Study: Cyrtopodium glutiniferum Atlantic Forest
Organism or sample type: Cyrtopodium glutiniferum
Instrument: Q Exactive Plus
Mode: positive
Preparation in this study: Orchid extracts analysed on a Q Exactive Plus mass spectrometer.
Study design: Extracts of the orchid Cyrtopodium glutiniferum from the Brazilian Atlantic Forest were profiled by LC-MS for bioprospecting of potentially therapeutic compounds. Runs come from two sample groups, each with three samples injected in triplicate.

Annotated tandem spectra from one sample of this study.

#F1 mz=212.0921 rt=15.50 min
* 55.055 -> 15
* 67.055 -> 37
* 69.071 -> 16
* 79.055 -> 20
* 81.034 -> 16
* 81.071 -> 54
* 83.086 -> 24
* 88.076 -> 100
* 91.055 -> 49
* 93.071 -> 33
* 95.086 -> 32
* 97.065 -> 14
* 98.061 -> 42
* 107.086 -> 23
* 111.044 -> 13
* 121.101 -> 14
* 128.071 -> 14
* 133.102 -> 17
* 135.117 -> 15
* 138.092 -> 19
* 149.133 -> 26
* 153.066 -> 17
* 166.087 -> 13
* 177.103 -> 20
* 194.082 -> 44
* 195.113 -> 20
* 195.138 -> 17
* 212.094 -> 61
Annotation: Assigned ions: 194.082 C10H12NO3+, 91.055 C7H7+, 88.076 C4H10NO+, 81.071 C6H9+. Composition C10H14NO4+; not identified further.

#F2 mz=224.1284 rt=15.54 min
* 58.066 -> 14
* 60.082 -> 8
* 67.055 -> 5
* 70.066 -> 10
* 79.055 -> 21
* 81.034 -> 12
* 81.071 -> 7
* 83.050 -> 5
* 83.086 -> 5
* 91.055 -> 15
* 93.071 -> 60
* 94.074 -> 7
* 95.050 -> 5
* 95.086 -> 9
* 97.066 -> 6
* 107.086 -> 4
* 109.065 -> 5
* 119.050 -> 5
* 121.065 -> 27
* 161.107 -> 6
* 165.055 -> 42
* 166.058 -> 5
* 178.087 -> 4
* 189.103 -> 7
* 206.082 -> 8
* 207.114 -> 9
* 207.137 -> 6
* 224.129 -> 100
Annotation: Fragments: 165.055 C9H9O3+, 121.065 C8H9O+, 93.071 C7H9+, 91.055 C7H7+, 79.055 C6H7+, 58.066 C3H8N+. Composition C12H18NO3+; not identified further.

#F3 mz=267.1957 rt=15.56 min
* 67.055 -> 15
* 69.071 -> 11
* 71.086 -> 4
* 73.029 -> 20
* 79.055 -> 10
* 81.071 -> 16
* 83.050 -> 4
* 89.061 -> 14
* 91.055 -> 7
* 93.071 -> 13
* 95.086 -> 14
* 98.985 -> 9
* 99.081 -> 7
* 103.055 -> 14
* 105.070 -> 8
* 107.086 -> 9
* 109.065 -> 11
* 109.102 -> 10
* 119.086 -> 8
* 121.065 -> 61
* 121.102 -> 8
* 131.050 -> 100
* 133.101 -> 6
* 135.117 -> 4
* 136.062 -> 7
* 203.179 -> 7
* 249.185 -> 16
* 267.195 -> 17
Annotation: Composition C16H27O3+; not identified further.

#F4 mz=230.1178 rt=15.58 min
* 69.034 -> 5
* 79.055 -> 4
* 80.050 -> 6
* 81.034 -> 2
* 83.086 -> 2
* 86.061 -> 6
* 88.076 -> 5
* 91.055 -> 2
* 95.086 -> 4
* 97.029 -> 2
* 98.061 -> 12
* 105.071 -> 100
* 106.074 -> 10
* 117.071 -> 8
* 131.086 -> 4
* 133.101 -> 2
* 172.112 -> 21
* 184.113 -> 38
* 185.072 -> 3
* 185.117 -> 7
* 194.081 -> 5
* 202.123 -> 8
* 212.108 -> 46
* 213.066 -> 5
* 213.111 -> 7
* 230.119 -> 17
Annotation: Fragments: 212.108 C14H14NO+, 184.113 C13H14N+, 172.112 C12H14N+, 117.071 C9H9+, 105.071 C8H9+, 98.061 C5H8NO+. Likely formula C14H15NO2 ([M+H]+, ion C14H16NO2+).
Structure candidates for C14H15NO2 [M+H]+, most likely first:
Ganodine, O=Cc1ccc(CO)n1CCc1ccccc1, p=0.16
O=C(CO)c1cccn1CCc1ccccc1 (in silico), p=0.04
something else, p=0.80

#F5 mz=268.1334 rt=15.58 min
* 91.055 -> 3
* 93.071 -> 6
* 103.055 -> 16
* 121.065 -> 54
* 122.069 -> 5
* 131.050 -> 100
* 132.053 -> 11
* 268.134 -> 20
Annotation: Assigned ions: 131.050 C9H7O+, 121.065 C8H9O+, 103.055 C8H7+. Composition C17H18NO2+; not identified further. Likely class: Cinnamic acids and derivatives.

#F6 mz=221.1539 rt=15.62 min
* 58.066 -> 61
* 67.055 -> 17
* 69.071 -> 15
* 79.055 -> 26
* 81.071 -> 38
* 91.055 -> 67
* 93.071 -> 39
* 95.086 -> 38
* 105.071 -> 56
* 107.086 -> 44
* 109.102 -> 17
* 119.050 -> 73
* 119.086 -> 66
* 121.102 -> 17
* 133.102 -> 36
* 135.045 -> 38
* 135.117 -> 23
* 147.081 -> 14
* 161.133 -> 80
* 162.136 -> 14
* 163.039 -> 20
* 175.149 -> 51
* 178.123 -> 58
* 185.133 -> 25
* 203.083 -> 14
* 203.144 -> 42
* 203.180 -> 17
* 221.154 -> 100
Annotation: Fragment formulas: 175.149 C13H19+, 161.133 C12H17+, 119.086 C9H11+, 119.050 C8H7O+, 105.071 C8H9+, 91.055 C7H7+. Composition C14H21O2+; not identified further.

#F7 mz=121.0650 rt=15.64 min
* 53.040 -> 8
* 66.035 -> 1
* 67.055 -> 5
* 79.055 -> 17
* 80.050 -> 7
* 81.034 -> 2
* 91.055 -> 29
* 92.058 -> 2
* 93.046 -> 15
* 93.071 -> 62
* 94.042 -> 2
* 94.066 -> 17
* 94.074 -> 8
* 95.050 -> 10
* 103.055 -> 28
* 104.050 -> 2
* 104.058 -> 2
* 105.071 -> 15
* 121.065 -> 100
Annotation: Composition C8H9O+; not identified further. Likely class: Benzene and substituted derivatives.

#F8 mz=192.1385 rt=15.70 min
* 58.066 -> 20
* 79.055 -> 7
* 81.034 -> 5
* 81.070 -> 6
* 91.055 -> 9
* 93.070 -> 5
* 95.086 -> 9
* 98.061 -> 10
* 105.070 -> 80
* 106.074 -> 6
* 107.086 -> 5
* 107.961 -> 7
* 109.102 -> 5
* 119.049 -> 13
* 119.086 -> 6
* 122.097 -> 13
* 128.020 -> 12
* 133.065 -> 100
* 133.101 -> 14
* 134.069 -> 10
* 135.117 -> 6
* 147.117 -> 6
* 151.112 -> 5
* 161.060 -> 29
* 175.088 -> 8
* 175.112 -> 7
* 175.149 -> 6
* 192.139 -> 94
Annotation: Composition C12H18NO+; not identified further.

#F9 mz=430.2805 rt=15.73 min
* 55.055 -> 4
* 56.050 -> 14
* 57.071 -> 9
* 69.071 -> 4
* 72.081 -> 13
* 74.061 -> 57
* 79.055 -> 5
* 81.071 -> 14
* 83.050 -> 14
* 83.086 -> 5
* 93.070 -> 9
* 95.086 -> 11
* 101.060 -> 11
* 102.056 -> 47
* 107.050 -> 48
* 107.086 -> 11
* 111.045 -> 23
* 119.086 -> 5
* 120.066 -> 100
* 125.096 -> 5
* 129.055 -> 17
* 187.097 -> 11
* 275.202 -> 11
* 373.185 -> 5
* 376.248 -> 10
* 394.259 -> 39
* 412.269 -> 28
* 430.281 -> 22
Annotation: Likely formula C22H39NO7 ([M+H]+, ion C22H40NO7+).

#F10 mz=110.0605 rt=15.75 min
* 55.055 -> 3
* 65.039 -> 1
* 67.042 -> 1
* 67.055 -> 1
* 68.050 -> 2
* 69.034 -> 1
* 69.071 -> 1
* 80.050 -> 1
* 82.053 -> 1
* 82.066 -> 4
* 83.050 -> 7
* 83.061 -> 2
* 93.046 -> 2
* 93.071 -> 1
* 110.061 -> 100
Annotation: Peaks explained: 83.050 C5H7O+, 82.066 C5H8N+, 69.034 C4H5O+, 68.050 C4H6N+, 65.039 C5H5+, 55.055 C4H7+. Composition C6H8NO+; not identified further.

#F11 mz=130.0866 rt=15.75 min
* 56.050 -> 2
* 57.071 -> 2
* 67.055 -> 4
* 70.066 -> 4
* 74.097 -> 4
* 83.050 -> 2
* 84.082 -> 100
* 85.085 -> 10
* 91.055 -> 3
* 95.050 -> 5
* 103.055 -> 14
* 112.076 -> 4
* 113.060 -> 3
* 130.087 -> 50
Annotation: Likely formula C6H11NO2 ([M+H]+, ion C6H12NO2+).

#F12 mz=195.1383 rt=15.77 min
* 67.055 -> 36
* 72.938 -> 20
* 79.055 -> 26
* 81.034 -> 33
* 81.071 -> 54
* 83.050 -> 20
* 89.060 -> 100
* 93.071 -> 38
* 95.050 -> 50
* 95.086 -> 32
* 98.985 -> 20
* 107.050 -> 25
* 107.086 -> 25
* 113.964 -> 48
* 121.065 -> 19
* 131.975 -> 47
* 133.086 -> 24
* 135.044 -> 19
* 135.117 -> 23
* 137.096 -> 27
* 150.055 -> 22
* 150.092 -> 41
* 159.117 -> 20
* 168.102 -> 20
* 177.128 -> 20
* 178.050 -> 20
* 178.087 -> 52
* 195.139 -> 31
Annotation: Composition C12H19O2+; not identified further. May be an in-source fragment.

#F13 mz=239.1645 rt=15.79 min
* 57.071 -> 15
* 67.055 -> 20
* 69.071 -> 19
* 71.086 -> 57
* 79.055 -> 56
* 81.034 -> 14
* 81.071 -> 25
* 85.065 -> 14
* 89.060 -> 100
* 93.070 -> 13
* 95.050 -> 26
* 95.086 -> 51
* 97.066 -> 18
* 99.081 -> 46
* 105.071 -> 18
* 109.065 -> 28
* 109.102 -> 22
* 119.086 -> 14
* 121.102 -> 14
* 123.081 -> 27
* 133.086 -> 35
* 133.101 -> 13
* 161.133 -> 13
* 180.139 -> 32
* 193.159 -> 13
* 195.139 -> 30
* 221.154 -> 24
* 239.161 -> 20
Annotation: Composition C14H23O3+; not identified further.

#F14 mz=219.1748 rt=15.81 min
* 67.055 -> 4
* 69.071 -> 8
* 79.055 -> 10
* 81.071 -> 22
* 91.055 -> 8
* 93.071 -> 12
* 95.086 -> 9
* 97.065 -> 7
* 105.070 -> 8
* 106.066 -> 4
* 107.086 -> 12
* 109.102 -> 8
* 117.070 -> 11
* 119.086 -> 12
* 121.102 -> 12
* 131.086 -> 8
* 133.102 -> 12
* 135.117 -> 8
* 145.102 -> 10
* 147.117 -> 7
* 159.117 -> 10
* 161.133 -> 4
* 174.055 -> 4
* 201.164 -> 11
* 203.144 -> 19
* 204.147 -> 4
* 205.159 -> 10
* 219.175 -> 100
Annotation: Composition C15H23O+; not identified further.

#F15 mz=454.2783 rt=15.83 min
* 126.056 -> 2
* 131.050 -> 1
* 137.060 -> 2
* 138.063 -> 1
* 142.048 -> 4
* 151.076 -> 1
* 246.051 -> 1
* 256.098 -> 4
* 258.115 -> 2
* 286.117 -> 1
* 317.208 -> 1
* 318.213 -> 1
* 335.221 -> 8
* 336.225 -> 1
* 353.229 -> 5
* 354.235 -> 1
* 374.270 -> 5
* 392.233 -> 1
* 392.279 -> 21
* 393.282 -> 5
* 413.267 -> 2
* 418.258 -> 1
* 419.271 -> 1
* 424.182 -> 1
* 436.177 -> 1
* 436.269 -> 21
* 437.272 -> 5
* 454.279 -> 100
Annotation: Fragments: 436.269 C22H39NNaO6+, 392.279 C21H39NNaO4+, 335.221 C18H32NaO4+, 142.048 C4H9NNaO3+. Likely formula C22H41NO7 ([M+Na]+, ion C22H41NNaO7+).

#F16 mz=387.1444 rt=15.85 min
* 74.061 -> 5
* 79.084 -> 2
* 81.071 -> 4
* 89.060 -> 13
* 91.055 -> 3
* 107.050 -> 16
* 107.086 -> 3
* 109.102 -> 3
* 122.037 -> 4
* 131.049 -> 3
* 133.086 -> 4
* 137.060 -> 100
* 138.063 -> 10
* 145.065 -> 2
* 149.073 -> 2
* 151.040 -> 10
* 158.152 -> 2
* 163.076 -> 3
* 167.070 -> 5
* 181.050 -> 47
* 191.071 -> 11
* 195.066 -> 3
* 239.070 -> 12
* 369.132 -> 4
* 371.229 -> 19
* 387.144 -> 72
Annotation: Assigned ions: 181.050 C9H9O4+, 137.060 C8H9O2+. Composition C21H23O7+; not identified further.

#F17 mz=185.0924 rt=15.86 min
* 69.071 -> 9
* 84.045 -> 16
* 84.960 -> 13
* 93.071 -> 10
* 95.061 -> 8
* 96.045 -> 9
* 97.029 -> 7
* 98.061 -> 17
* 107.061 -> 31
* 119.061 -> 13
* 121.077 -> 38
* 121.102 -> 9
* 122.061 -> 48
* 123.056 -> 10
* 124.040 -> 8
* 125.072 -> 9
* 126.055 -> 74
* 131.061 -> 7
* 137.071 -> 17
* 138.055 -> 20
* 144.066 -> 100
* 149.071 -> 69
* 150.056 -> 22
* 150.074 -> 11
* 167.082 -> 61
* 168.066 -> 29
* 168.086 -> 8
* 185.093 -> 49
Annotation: Composition C8H13N2O3+; not identified further.

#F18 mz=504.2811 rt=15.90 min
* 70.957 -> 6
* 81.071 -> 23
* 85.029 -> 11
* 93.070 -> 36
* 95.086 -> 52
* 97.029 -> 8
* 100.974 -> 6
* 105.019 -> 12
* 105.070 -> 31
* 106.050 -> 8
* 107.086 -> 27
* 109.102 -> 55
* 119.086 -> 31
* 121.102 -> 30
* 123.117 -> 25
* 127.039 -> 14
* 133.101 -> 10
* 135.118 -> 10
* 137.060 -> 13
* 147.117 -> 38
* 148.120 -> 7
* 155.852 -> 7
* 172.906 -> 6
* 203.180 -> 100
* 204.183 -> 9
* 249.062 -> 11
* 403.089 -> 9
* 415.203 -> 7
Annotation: Peaks explained: 203.180 C15H23+, 147.117 C11H15+, 109.102 C8H13+, 105.070 C8H9+, 95.086 C7H11+, 93.070 C7H9+. Likely formula C24H38O10 ([M+NH4]+, ion C24H42NO10+).

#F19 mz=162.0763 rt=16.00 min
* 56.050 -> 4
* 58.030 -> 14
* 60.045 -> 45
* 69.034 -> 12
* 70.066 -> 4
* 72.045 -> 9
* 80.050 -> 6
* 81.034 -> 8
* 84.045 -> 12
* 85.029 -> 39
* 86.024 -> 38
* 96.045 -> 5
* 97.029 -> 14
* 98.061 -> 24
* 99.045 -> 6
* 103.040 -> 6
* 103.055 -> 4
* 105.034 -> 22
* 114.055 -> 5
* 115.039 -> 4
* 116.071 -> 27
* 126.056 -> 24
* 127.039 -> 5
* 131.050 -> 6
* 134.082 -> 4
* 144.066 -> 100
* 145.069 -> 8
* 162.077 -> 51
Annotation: Composition C6H12NO4+; not identified further.
Structure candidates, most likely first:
2-amino-3,4,5,6-tetrahydroxyhexanal, NC(C=O)C(O)C(O)C(O)CO as [M+H-H2O]+, p=0.11
Glucosamine, NC1C(O)OC(CO)C(O)C1O as [M+H-H2O]+, p=0.05
3-amino-2,3-dideoxy-scyllo-inosose, NC1CC(=O)C(O)C(O)C1O as [M+H]+, p=0.03
something else, p=0.81

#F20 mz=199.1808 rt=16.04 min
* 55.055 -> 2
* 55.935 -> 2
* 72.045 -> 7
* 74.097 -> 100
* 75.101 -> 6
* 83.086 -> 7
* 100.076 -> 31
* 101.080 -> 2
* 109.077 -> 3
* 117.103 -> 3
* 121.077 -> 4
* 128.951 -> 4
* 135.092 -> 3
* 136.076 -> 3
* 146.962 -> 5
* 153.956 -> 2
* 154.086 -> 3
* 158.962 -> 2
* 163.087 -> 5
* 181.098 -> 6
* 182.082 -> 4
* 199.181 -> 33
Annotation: Fragment formulas: 100.076 C5H10NO+, 83.086 C6H11+, 74.097 C4H12N+, 72.045 C3H6NO+. Likely formula C11H22N2O ([M+H]+, ion C11H23N2O+). Likely class: Organic carbonic acids and derivatives.
Structure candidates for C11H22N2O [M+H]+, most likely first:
3-cyclohexyl-1,1-diethylurea, CCN(CC)C(=O)NC1CCCCC1, p=0.17
3-(cyclopentylmethyl)-1,1-diethylurea, CCN(CC)C(=O)NCC1CCCC1, p=0.05
something else, p=0.78

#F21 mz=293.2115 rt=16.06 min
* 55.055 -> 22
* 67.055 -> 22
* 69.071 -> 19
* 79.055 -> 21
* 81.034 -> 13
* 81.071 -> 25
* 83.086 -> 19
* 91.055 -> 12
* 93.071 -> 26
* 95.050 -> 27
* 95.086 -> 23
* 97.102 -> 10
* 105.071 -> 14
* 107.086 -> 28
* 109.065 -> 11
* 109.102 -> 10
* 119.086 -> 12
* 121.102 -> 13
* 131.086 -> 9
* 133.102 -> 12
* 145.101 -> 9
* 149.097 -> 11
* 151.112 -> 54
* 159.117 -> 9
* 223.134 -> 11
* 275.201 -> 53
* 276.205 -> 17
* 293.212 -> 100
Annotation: Composition C18H29O3+; not identified further. Likely class: Fatty Acyls.

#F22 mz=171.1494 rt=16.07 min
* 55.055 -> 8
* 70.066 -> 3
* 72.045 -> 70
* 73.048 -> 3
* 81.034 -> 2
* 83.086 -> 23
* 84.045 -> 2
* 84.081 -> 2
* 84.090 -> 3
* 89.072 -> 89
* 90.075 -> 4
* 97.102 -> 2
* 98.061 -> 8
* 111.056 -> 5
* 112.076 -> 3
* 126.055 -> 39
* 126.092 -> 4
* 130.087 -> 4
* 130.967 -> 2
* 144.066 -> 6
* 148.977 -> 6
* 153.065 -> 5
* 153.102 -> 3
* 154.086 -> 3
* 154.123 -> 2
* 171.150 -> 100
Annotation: Likely formula C9H18N2O ([M+H]+, ion C9H19N2O+).
Structure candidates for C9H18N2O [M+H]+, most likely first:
3-Cyclohexyl-1,1-dimethylurea, CN(C)C(=O)NC1CCCCC1, p=0.20
something else, p=0.80
